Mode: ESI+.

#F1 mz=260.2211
88.0749/1498 (C4H10NO+)
106.0857/8784 (C4H12NO2+)
109.9951/1565
131.9079/624
135.0302/548
136.1068/599
142.1706/577
186.9069/566
197.0461/1310
199.1687/10000 (C12H23O2+ (loss of C2H7NO))
Call: C14H30NO3+; most likely C14H29NO3 as [M+H]+. No structure assigned. Likely class: Fatty Acyls. Observed at 3.4 min.
Chance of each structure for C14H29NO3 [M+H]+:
- N,N-bis(2-hydroxyethyl)decanamide, CCCCCCCCCC(=O)N(CCO)CCO (0.32)
- other (0.68)

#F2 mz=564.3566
177.1105/3132 (C8H17O4+)
265.1634/3403 (C12H25O6+)
309.1902/5552 (C14H29O7+)
353.2161/4736
397.2426/3162
415.2545/2834
441.2676/3254
459.2780/9644 (C20H43O11+)
503.3051/10000 (C22H47O12+ (loss of C2H7NO))
529.3205/2490 (C24H49O12+ (loss of H2O + NH3))
Call: The ion is C24H54NO13+. Likely class: Organooxygen compounds. Observed at 3.6 min.

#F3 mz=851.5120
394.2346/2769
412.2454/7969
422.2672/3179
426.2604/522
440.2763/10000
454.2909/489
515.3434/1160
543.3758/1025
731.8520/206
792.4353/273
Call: No annotation. Observed at 4.6 min.

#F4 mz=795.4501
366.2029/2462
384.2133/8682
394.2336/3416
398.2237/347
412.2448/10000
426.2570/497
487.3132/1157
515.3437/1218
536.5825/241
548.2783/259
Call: Unknown. Observed at 4.6 min.

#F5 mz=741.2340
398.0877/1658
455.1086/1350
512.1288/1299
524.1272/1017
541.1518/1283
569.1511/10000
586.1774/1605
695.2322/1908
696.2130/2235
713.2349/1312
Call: No confident match or formula. Observed at 4.8 min.

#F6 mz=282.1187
109.9984/1323 (C3N3O2+)
120.0993/506
141.0611/408
147.8818/447
150.0769/10000 (C6H8N5+)
168.1776/388
195.1488/428
197.0461/1404
Call: The ion is C11H16N5O4+. Likely class: Purine nucleosides. Observed at 5.4 min.

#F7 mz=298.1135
71.9949/532
110.0000/1169
135.0207/551
136.0632/608
152.0560/10000 (C5H6N5O+)
156.9724/615
165.9644/578
166.0719/1187 (C6H8N5O+)
197.0497/1099
282.1372/516
Call: The ion is C11H16N5O5+. Observed at 7.3 min.

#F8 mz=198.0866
64.0804/351
102.9932/436
109.9992/916
110.0707/5273 (C5H8N3+ histidine immonium)
141.0704/419
152.0812/10000 (C7H10N3O+ (loss of CH2O2))
156.0761/2352 (C6H10N3O2+ (loss of C2H2O))
183.9953/395
188.8137/354
Call: Best structure, with high confidence: N-Acetylhistidine, CC(=O)NC(Cc1cnc[nH]1)C(=O)O (C8H11N3O3, [M+H]+). Likely class: Carboxylic acids and derivatives. Observed at 7.6 min.
Chance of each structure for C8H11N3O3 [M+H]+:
- N-Acetylhistidine, CC(=O)NC(Cc1cnc[nH]1)C(=O)O (0.91)
- other (0.09)

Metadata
Organism: Schizosaccharomyces pombe
Mass spectrometer: LTQ Orbitrap Classic (Thermo Scientific)
Preparation in this study: Cell extracts analysed by HILIC (ZIC-pHILIC 150x2.1 mm, 5 um) on an LTQ Orbitrap with electrospray, positive mode, m/z 100-1000.
Material: cell extract
Data set: MetaboLights MTBLS316 - GNPS Specific biomarkers for stochastic division patterns and starvation-induced quiescence under limited glucose levels in fission yeast
MassIVE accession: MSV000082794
